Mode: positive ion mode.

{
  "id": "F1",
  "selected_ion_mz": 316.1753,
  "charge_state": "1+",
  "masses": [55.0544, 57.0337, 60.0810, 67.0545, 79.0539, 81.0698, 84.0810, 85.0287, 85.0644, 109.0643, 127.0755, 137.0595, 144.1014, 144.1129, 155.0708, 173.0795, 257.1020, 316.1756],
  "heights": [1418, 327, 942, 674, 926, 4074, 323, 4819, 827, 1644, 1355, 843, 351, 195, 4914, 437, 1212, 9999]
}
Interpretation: Level 3: CAR 8:2;O2 | C15H25NO6 | [M+H]+. RT = 4.9 min.
Peak formulas, by exact mass: 55.0544 = C4H7+ | 57.0337 = C3H5O+ | 60.0810 = C3H10N+ | 67.0545 = C5H7+ | 79.0539 = C6H7+ | 81.0698 = C6H9+ | 84.0810 = C5H10N+ | 85.0287 = C4H5O2+ | 85.0644 = C5H9O+ | 109.0643 = C7H9O+ | 127.0755 = C7H11O2+ | 137.0595 = C8H9O2+ | 144.1014 = C7H14NO2+ | 155.0708 = C8H11O3+ | 257.1020 = C12H17O6+ (C3H9N lost) | 316.1756 = C15H26NO6+ (precursor)

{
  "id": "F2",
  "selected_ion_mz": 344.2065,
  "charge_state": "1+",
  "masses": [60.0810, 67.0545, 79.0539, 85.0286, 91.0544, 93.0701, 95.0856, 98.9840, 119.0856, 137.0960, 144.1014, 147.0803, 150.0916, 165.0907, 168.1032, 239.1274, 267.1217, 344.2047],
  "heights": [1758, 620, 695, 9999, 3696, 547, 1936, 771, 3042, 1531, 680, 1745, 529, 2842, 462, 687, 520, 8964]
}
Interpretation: Level 3: CAR 10:2;O2 | C17H29NO6 | [M+H]+. RT = 5.0 min.
Peak formulas, by exact mass: 60.0810 = C3H10N+ | 67.0545 = C5H7+ | 79.0539 = C6H7+ | 85.0286 = C4H5O2+ | 91.0544 = C7H7+ | 93.0701 = C7H9+ | 95.0856 = C7H11+ | 119.0856 = C9H11+ | 137.0960 = C9H13O+ | 144.1014 = C7H14NO2+ | 147.0803 = C10H11O+ | 150.0916 = C9H12NO+ | 165.0907 = C10H13O2+ | 239.1274 = C13H19O4+ | 344.2047 = C17H30NO6+ (precursor)

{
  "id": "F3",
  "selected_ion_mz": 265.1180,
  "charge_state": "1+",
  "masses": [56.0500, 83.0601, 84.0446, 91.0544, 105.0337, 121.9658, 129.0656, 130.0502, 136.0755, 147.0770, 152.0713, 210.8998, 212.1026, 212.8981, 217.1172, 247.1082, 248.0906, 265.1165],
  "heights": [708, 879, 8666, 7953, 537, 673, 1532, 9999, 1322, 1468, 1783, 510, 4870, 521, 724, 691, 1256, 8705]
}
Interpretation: Tentative: Phenylacetylglutamine (C13H16N2O4, [M+H]+), NC(=O)CCC(NC(=O)Cc1ccccc1)C(=O)O, or a close isomer. RT = 5.0 min.
Peak formulas, by exact mass: 56.0500 = C3H6N+ | 83.0601 = C4H7N2+ | 84.0446 = C4H6NO+ | 91.0544 = C7H7+ | 129.0656 = C5H9N2O2+ | 130.0502 = C5H8NO3+ | 136.0755 = C8H10NO+ | 147.0770 = C5H11N2O3+ | 247.1082 = C13H15N2O3+ (H2O lost) | 265.1165 = C13H17N2O4+ (precursor)

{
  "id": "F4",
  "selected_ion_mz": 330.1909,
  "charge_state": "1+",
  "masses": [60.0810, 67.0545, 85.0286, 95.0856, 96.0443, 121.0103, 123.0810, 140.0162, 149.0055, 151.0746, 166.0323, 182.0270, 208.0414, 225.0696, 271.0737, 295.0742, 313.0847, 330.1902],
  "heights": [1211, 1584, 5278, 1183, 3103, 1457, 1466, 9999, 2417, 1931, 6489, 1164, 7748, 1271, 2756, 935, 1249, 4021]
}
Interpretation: Fragments are those of a acylcarnitine. Mass fits CAR 9:2;O2, C16H27NO6, as [M+H]+. RT = 5.1 min.
Peak formulas, by exact mass: 60.0810 = C3H10N+ | 67.0545 = C5H7+ | 85.0286 = C4H5O2+ | 95.0856 = C7H11+ | 96.0443 = C5H6NO+ | 123.0810 = C8H11O+ | 151.0746 = C9H11O2+ | 330.1902 = C16H28NO6+ (precursor)

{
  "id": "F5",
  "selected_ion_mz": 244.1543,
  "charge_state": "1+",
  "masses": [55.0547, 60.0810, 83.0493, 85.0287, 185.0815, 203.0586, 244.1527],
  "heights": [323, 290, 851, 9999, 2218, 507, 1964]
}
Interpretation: C12H22NO4, seen as [M]+: CAR 5:1. RT = 5.2 min.
Peak formulas, by exact mass: 55.0547 = C4H7+ | 60.0810 = C3H10N+ | 83.0493 = C5H7O+ | 85.0287 = C4H5O2+ | 185.0815 = C9H13O4+ (C3H9N lost) | 244.1527 = C12H22NO4+ (precursor)

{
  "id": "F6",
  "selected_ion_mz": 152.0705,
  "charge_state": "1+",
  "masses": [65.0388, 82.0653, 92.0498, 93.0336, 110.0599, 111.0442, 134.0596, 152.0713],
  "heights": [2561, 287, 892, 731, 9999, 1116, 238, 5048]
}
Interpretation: Neutral formula C8H9NO2 ([M+H]+); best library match 2-Acetamidophenol, SMILES CC(=O)Nc1ccccc1O. The isomer Acetaminophen (CC(=O)Nc1ccc(O)cc1) fits about as well. RT = 5.3 min.
Peak formulas, by exact mass: 65.0388 = C5H5+ (C3H5NO2 lost) | 82.0653 = C5H8N+ (C3H2O2 lost) | 92.0498 = C6H6N+ (C2H4O2 lost) | 93.0336 = C6H5O+ (C2H5NO lost) | 110.0599 = C6H8NO+ (C2H2O lost) | 111.0442 = C6H7O2+ (C2H3N lost) | 134.0596 = C8H8NO+ (H2O lost) | 152.0713 = C8H10NO2+ (precursor)

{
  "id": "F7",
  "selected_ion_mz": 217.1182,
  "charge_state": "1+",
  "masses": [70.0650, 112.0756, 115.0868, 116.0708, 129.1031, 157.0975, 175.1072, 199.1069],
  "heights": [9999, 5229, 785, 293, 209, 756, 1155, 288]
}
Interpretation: C9H16N2O4, seen as [M+H]+. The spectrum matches 2,5-Bis(acetylamino)pentanoic acid, CC(=O)NCCCC(NC(C)=O)C(=O)O (MSI level 2). RT = 5.3 min.
Peak formulas, by exact mass: 70.0650 = C4H8N+ | 112.0756 = C6H10NO+ | 115.0868 = C5H11N2O+ | 116.0708 = C5H10NO2+ | 129.1031 = C6H13N2O+ (C3H4O3 lost) | 157.0975 = C7H13N2O2+ (C2H4O2 lost) | 175.1072 = C7H15N2O3+ (C2H2O lost) | 199.1069 = C9H15N2O3+ (H2O lost)

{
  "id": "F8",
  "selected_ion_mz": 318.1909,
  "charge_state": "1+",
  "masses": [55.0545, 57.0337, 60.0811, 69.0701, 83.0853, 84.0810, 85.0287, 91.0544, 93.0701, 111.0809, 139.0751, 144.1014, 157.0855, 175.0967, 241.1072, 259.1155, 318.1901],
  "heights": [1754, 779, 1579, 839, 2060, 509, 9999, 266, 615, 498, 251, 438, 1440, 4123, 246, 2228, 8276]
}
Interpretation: Lipid: CAR 8:1;O2 (C15H27NO6, [M+H]+). RT = 5.4 min.
Peak formulas, by exact mass: 55.0545 = C4H7+ | 57.0337 = C3H5O+ | 60.0811 = C3H10N+ | 69.0701 = C5H9+ | 83.0853 = C6H11+ | 84.0810 = C5H10N+ | 85.0287 = C4H5O2+ | 93.0701 = C7H9+ | 111.0809 = C7H11O+ | 144.1014 = C7H14NO2+ | 157.0855 = C8H13O3+ | 175.0967 = C8H15O4+ | 318.1901 = C15H28NO6+ (precursor)

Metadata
Organism or sample type: Homo sapiens
Instrument: Q Exactive
Study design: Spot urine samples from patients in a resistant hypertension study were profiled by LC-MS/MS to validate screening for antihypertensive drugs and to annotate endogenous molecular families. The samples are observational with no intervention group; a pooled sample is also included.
Method: pHILIC, Q Exactive, positive mode MS/MS
Extract: chloroform/methanol/water (1:3:1)
Clinical group: resistant hypertension patients
Material: urine
Smoking: ExSmoker
Data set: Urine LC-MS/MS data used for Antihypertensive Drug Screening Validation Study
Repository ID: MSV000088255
